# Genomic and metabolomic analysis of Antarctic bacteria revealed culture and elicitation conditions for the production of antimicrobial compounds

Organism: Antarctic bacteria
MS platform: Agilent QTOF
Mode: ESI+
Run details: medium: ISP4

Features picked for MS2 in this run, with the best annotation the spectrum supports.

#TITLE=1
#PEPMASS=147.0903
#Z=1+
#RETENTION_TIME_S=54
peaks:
50.014 5
51.022 100 = C4H3+
52.030 7
53.038 6 = C4H5+
62.012 5
63.020 10
65.038 7 = C5H5+
75.022 11
77.038 64 = C6H5+
78.034 3
89.038 6 = C7H5+
90.034 5 = C6H4N+
104.053 9
105.045 7 = C6H5N2+
118.069 4
131.059 3
Annotation: Ion formula C9H11N2+; adduct and structure open.

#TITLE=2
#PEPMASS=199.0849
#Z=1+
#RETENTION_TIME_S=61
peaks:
50.012 15
51.022 80 = C4H3+
52.030 15
62.014 21
63.022 6 = C5H3+
73.007 4
75.022 61
76.021 10
76.028 11
77.038 100 = C6H5+
78.042 17
88.027 6
89.036 14
90.040 5
101.037 26 = C8H5+
102.039 5
103.056 6
113.036 9
114.042 12
125.040 20
126.043 45
127.052 45 = C10H7+
128.047 6
141.049 4
152.045 12
152.063 5
153.053 6
167.056 6
Annotation: C12H11N2O+; most likely C12H10N2O as [M+H]+. No structure assigned.

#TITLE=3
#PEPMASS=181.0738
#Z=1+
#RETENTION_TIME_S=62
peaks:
50.015 5
51.022 100 = C4H3+
52.026 30
52.939 7
61.005 6
62.013 22
63.022 11 = C5H3+
74.013 26
75.022 76
76.025 16
77.037 69 = C6H5+
78.045 14
86.011 12
87.022 6
88.012 5
88.025 7
89.038 8 = C7H5+
99.022 12
100.032 8
101.037 12 = C8H5+
102.043 13
113.038 10 = C9H5+
125.033 10
126.044 13
127.048 7
151.037 5
152.045 9
153.055 7
Annotation: Ion formula C12H9N2+; adduct and structure open.

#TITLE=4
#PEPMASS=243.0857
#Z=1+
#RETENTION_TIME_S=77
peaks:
51.022 22 = C4H3+
63.021 4 = C5H3+
65.038 11 = C5H5+
77.037 100 = C6H5+
78.043 10
79.052 3
89.038 12 = C7H5+
90.044 6
91.053 16 = C7H7+
102.031 15
102.041 15
103.052 15
104.049 7 = C7H6N+
107.071 4
116.047 9
117.052 5
126.032 3
Annotation: Formula C12H10N4O2, ion [M+H]+. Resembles lumichrome (c1c(C)c(C)cc2nc3nc(O)nc(O)c3nc12) but not peak for peak; possibly an isomer. Class: Organoheterocyclic compounds / Pteridines and derivatives.

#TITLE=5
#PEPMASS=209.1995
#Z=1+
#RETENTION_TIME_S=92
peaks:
51.023 10 = C4H3+
55.054 100 = C4H7+
94.037 6
165.064 8
Annotation: Ion formula C13H25N2+; adduct and structure open.

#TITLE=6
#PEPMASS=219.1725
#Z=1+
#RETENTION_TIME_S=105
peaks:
51.025 19
52.028 15
53.038 22 = C4H5+
55.053 25 = C4H7+
65.037 74 = C5H5+
66.047 4
67.053 24 = C5H7+
77.038 100 = C6H5+
78.046 16
79.050 25
91.054 92 = C7H7+
102.042 12
103.052 16 = C8H7+
105.065 27
115.055 19 = C9H7+
116.060 12
117.070 18 = C9H9+
127.054 13
127.111 7 = C8H15O+
128.060 34
129.067 16
132.053 8
140.051 13
141.065 10
142.067 10
144.060 5
154.076 5
159.082 12
Annotation: Ion formula C15H23O+; adduct and structure open.

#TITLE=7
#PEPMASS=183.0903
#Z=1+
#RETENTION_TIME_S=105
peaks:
50.013 10
51.022 75 = C4H3+
52.031 10
53.038 44 = C4H5+
58.067 8
62.016 8
63.022 45 = C5H3+
65.037 30 = C5H5+
66.045 27
75.021 18
77.038 25 = C6H5+
78.031 20
79.039 12
80.049 100 = C5H6N+
81.051 9
86.013 29
87.020 9
89.036 18
102.038 9
113.037 9 = C9H5+
115.053 13 = C9H7+
116.057 9
126.036 8
127.053 21 = C10H7+
128.066 9
137.035 11
139.051 40
140.049 21 = C10H6N+
Annotation: C12H11N2+; most likely C12H10N2 as [M+H]+. No structure assigned.
Ranked candidates for C12H10N2 [M+H]+: 5,10-dihydrophenazine, c1ccc2c(c1)Nc1ccccc1N2, p=0.25; 4-N-phenylcyclohexa-2,5-diene-1,4-diimine, N=C1C=CC(=Nc2ccccc2)C=C1, p=0.04; 9H-carbazol-3-amine, Nc1ccc2[nH]c3ccccc3c2c1, p=0.04; not listed, p=0.67

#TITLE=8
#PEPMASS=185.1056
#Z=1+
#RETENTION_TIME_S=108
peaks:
50.015 8
51.022 46 = C4H3+
52.028 7
53.039 12 = C4H5+
54.033 24 = C3H4N+
54.040 19
55.044 6
63.023 34 = C5H3+
64.029 15
65.038 100 = C5H5+
66.033 22 = C4H4N+
66.045 51
77.036 6
78.042 12
79.041 5
80.048 77 = C5H6N+
81.056 22
88.030 7
89.037 19 = C7H5+
91.056 8
93.058 16
108.065 16
113.036 10
114.035 5
115.052 12
139.050 23
140.052 24
168.073 6
Annotation: C12H13N2+; most likely C12H12N2 as [M+H]+. No structure assigned.

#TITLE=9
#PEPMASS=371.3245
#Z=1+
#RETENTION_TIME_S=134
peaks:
55.017 7 = C3H3O+
55.054 35 = C4H7+
57.069 100 = C4H9+
58.066 31 = C3H8N+
67.053 50 = C5H7+
69.069 21 = C5H9+
71.085 12 = C5H11+
77.035 9
79.051 4
81.066 26
83.048 8 = C5H7O+
91.058 7
95.083 10
103.052 7
143.070 6 = C7H11O3+
158.098 7
182.092 4
260.176 13
299.142 4
339.175 8
Annotation: Ion formula C21H43N2O3+; adduct and structure open.

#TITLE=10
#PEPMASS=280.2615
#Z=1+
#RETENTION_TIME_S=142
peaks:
51.021 32
53.037 62 = C4H5+
55.016 15
55.054 100 = C4H7+
56.058 14
57.072 22
67.053 24 = C5H7+
70.065 12 = C4H8N+
77.038 28 = C6H5+
79.054 4 = C6H7+
80.055 27
81.066 17
82.074 10
105.069 13 = C8H9+
147.051 3
Annotation: C18H34NO+; most likely C18H33NO as [M+H]+. No structure assigned.

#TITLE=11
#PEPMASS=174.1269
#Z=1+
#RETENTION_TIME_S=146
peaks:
50.013 11
51.022 76 = C4H3+
52.016 9
63.022 19 = C5H3+
64.024 17
65.037 35 = C5H5+
66.045 5
75.020 22
75.034 7
77.038 100 = C6H5+
78.040 21
80.048 6 = C5H6N+
89.038 94 = C7H5+
90.047 18
91.053 38 = C7H7+
92.056 8
98.009 5
102.046 17
103.051 15
106.064 10 = C7H8N+
114.045 7
115.053 52 = C9H7+
116.056 7
117.053 9
130.065 6 = C9H8N+
142.058 14
143.072 8
144.076 6
Annotation: Ion formula C12H16N+; adduct and structure open.

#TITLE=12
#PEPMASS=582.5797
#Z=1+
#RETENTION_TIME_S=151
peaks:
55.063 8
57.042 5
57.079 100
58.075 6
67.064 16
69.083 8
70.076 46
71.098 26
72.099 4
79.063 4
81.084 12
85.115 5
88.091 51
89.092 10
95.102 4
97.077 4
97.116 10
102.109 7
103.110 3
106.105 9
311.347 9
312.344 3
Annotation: Not annotated.
